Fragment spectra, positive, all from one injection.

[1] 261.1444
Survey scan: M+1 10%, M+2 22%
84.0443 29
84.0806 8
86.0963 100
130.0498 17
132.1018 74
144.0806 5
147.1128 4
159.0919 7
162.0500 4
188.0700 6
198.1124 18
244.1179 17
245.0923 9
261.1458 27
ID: Neutral formula C11H20N2O5 ([M+H]+); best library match gamma-Glutamylleucine, SMILES CC(C)CC(NC(=O)CCC(N)C(=O)O)C(=O)O. A positional isomer or stereoisomer could give the same spectrum. Retention time: 73 s. CE 30.
Peaks:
- 84.0443 C4H6NO+ loss of C7H15NO4
- 86.0963 C5H12N+ loss of C6H9NO5
- 130.0498 C5H8NO3+ loss of C6H13NO2
- 132.1018 C6H14NO2+ loss of C5H7NO3
- 198.1124 C10H16NO3+ loss of CH5NO2
- 244.1179 C11H18NO5+ loss of NH3
- 261.1458 C11H21N2O5+ precursor

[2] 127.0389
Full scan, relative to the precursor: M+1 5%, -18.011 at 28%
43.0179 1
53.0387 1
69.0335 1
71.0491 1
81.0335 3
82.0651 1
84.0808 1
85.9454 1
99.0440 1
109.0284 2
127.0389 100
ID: Formula only (level 4): ion C6H7O3+; adduct uncertain. Retention time: 78 s. CE 30.
Peaks:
- 43.0179 C2H3O+ loss of C4H4O2
- 53.0387 C4H5+ loss of C2H2O3
- 69.0335 C4H5O+ loss of C2H2O2
- 71.0491 C4H7O+ loss of C2O2
- 81.0335 C5H5O+ loss of CH2O2
- 99.0440 C5H7O2+ loss of CO
- 109.0284 C6H5O2+ loss of H2O
- 127.0389 C6H7O3+ precursor

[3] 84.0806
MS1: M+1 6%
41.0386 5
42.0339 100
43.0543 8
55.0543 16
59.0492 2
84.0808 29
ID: Ion formula C5H10N+; adduct and structure open. Likely class: Organonitrogen compounds. Retention time: 81 s. CE 30.
Peaks:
- 41.0386 C3H5+ loss of C2H5N
- 42.0339 C2H4N+ loss of C3H6
- 43.0543 C3H7+ loss of C2H3N
- 55.0543 C4H7+ loss of CH3N
- 84.0808 C5H10N+ precursor

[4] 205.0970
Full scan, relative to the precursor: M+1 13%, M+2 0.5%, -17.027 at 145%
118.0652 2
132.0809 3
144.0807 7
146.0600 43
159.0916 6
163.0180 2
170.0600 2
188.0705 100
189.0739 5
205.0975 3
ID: Tryptophan, C11H12N2O2, [M+H]+, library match (level 2). SMILES NC(Cc1c[nH]c2ccccc12)C(=O)O The spectrum does not separate it from O=C(O)CNCc1c[nH]c2ccccc12. Retention time: 76 s. CE 30.
Peaks:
- 118.0652 C8H8N+ loss of C3H5NO2
- 132.0809 C9H10N+ loss of C2H3NO2
- 144.0807 C10H10N+ loss of CH3NO2
- 146.0600 C9H8NO+ loss of C2H5NO
- 159.0916 C10H11N2+ loss of CH2O2
- 170.0600 C11H8NO+ loss of H2O + NH3
- 188.0705 C11H10NO2+ loss of NH3
- 205.0975 C11H13N2O2+ precursor

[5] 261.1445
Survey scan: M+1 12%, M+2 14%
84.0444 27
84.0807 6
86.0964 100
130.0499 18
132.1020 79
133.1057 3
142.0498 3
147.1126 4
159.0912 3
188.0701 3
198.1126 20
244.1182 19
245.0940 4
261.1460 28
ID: [M+H]+, C11H20N2O5, CC(C)CC(NC(=O)CCC(N)C(=O)O)C(=O)O, gamma-Glutamylleucine [level 2] No standard was run, so an isomer is possible. Retention time: 79 s. CE 30.
Peaks:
- 84.0444 C4H6NO+ loss of C7H15NO4
- 86.0964 C5H12N+ loss of C6H9NO5
- 130.0499 C5H8NO3+ loss of C6H13NO2
- 132.1020 C6H14NO2+ loss of C5H7NO3
- 142.0498 C6H8NO3+ loss of C5H13NO2
- 198.1126 C10H16NO3+ loss of CH5NO2
- 244.1182 C11H18NO5+ loss of NH3
- 261.1460 C11H21N2O5+ precursor

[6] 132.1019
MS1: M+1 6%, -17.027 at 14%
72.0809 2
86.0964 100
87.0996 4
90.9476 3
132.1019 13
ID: Ion formula C6H14NO2+; adduct and structure open. Possibly an in-source product of scan 5. Retention time: 78 s. CE 30.
Peaks:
- 86.0964 C5H12N+ loss of CH2O2
- 132.1019 C6H14NO2+ precursor

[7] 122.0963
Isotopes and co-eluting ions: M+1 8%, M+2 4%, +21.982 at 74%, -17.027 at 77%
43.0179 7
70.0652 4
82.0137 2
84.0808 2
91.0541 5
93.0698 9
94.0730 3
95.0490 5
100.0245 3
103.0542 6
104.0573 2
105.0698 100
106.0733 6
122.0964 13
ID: Ion formula C8H12N+; adduct and structure open. Retention time: 72 s. CE 30.
Peaks:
- 91.0541 C7H7+ loss of CH5N
- 93.0698 C7H9+ loss of CH3N
- 105.0698 C8H9+ loss of NH3
- 122.0964 C8H12N+ precursor

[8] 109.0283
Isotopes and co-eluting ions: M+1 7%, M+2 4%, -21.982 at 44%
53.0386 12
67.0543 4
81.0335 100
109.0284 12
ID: Ion formula C6H5O2+; adduct and structure open. Retention time: 80 s. CE 30.
Peaks:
- 53.0386 C4H5+ loss of C2O2
- 81.0335 C5H5O+ loss of CO
- 109.0284 C6H5O2+ precursor

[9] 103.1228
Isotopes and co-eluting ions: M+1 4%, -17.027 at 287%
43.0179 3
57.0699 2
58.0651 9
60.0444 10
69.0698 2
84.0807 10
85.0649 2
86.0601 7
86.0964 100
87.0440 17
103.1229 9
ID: Best structure, with high confidence: Cadaverine, NCCCCCN (C5H14N2, [M+H]+). Retention time: 77 s. CE 30.
Ranked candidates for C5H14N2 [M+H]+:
- Cadaverine, NCCCCCN, p=0.91
- not listed, p=0.09
Peaks:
- 58.0651 C3H8N+ loss of C2H7N
- 86.0964 C5H12N+ loss of NH3
- 103.1229 C5H15N2+ precursor

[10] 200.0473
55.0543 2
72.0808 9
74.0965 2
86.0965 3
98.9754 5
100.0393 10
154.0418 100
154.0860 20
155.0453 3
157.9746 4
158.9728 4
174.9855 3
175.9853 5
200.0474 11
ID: Ion C9H11ClNO2+, likely [M+H]+ of C9H10ClNO2; structure open. Retention time: 76 s. CE 30.
Ranked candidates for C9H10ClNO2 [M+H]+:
- Fenclonine, NC(Cc1ccc(Cl)cc1)C(=O)O, p=0.11
- 2-Chloro-phenylalanine, NC(Cc1ccccc1Cl)C(=O)O, p=0.05
- 3-chloro-phenylalanine, NC(Cc1cccc(Cl)c1)C(=O)O, p=0.05
- not listed, p=0.79
Peaks:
- 100.0393 C4H6NO2+ loss of C5H5Cl
- 154.0418 C8H9ClN+ loss of CH2O2
- 200.0474 C9H11ClNO2+ precursor

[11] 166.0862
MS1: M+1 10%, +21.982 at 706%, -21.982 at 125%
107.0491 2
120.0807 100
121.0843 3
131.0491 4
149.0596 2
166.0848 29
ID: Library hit: Phenylalanine; C9H11NO2; [M+H]+; O=C(O)C(N)Cc1ccccc1. Isomers are not excluded. Retention time: 81 s. CE 30.
Peaks:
- 107.0491 C7H7O+ loss of C2H5NO
- 120.0807 C8H10N+ loss of CH2O2
- 131.0491 C9H7O+ loss of H2O + NH3
- 149.0596 C9H9O2+ loss of NH3
- 166.0848 C9H12NO2+ precursor

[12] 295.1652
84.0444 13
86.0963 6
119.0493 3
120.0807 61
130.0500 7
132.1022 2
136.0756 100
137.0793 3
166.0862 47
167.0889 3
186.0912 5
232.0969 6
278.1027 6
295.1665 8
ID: Level 3: C15H22N2O4 | [M+H]+ | H-Tyr-Leu-OH or isomer | CC(C)CC(NC(=O)C(N)Cc1ccc(O)cc1)C(=O)O. Retention time: 75 s. CE 30.
Peaks:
- 84.0444 C4H6NO+
- 86.0963 C5H12N+
- 119.0493 C8H7O+ loss of C7H16N2O3
- 120.0807 C8H10N+ loss of C7H13NO4
- 132.1022 C6H14NO2+ loss of C9H9NO2
- 136.0756 C8H10NO+ loss of C7H13NO3
- 166.0862 C9H12NO2+ loss of C6H11NO2
- 295.1665 C15H23N2O4+ precursor

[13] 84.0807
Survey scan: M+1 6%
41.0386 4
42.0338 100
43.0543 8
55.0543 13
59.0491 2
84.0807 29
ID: Ion formula C5H10N+; adduct and structure open. Retention time: 75 s. CE 30.
Peaks:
- 41.0386 C3H5+ loss of C2H5N
- 42.0338 C2H4N+ loss of C3H6
- 43.0543 C3H7+ loss of C2H3N
- 55.0543 C4H7+ loss of CH3N
- 84.0807 C5H10N+ precursor

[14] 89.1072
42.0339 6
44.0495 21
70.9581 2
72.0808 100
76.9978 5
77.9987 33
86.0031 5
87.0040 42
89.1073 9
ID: Ion C4H13N2+, likely [M+H]+ of C4H12N2; structure open. Likely class: Organonitrogen compounds. Retention time: 81 s. CE 30.
Ranked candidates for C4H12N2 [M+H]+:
- N-Ethylethylenediamine, CCNCCN, p=0.10
- Putrescine, NCCCCN, p=0.10
- not listed, p=0.80
Peaks:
- 42.0339 C2H4N+ loss of C2H9N
- 44.0495 C2H6N+ loss of C2H7N
- 72.0808 C4H10N+ loss of NH3
- 89.1073 C4H13N2+ precursor

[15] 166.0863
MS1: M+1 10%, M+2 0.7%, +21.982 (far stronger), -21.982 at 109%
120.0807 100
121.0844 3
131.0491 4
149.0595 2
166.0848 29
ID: Putatively Phenylalanine (C9H11NO2, [M+H]+): NC(Cc1ccccc1)C(=O)O Isomers are not excluded. Co-elutes with scan 12, which gives this ion as a fragment: possibly formed in the source. Retention time: 74 s. CE 30.
Peaks:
- 120.0807 C8H10N+ loss of CH2O2
- 131.0491 C9H7O+ loss of H2O + NH3
- 149.0595 C9H9O2+ loss of NH3
- 166.0848 C9H12NO2+ precursor

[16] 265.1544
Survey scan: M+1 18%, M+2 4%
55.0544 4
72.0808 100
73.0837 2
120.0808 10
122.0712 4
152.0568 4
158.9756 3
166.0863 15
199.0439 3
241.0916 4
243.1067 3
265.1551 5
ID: [M+H]+ of Valylphenylalanine (C14H20N2O3); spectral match. C(=O)(O)C(Cc1ccccc1)NC(=O)C(N)C(C)C. Retention time: 73 s. CE 30.
Peaks:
- 55.0544 C4H7+
- 72.0808 C4H10N+ valine immonium
- 120.0808 C8H10N+ phenylalanine immonium
- 166.0863 C9H12NO2+ from *NC(Cc1ccccc1)C(=O)O
- 265.1551 C14H21N2O3+ precursor

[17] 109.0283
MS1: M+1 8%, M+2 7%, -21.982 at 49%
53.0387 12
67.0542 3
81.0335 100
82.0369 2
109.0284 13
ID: Ion formula C6H5O2+; adduct and structure open. Retention time: 74 s. CE 30.
Peaks:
- 53.0387 C4H5+ loss of C2O2
- 81.0335 C5H5O+ loss of CO
- 109.0284 C6H5O2+ precursor

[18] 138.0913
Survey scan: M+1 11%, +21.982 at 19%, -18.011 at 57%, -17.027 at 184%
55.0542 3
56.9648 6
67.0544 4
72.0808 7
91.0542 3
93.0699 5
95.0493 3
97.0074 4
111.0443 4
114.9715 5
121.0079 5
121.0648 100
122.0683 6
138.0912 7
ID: Ion formula C8H12NO+; adduct and structure open. Retention time: 73 s. CE 30.
Peaks:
- 67.0544 C5H7+ loss of C3H5NO
- 72.0808 C4H10N+ loss of C4H2O
- 93.0699 C7H9+ loss of CH3NO
- 121.0648 C8H9O+ loss of NH3
- 138.0912 C8H12NO+ precursor

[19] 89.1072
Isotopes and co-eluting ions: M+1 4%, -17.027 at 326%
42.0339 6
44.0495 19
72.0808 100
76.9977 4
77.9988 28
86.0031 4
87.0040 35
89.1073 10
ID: Ion C4H13N2+, likely [M+H]+ of C4H12N2; structure open. Retention time: 75 s. CE 30.
Ranked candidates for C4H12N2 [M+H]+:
- N-Ethylethylenediamine, CCNCCN, p=0.10
- Putrescine, NCCCCN, p=0.10
- not listed, p=0.80
Peaks:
- 42.0339 C2H4N+ loss of C2H9N
- 44.0495 C2H6N+ loss of C2H7N
- 72.0808 C4H10N+ loss of NH3
- 89.1073 C4H13N2+ precursor

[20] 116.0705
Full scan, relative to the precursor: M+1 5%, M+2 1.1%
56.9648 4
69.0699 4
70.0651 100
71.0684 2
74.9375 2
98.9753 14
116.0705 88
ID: Ion formula C5H10NO2+; adduct and structure open. May be an in-source fragment. Retention time: 80 s. CE 30.
Peaks:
- 70.0651 C4H8N+ loss of CH2O2
- 116.0705 C5H10NO2+ precursor

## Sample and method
Sample origin: Medicago sativa (alfalfa silage)
Instrument: Thermo Orbitrap Exploris 120
Method: positive mode
Treatment: no inoculation (water spray control)
Material: alfalfa silage
Sample: chromatography: Reversed phase; Phenomenex Kinetex HILIC (50 x 2.1 mm, 2.6 μm); factor: No inoculation; sample source: CK Silage
Project: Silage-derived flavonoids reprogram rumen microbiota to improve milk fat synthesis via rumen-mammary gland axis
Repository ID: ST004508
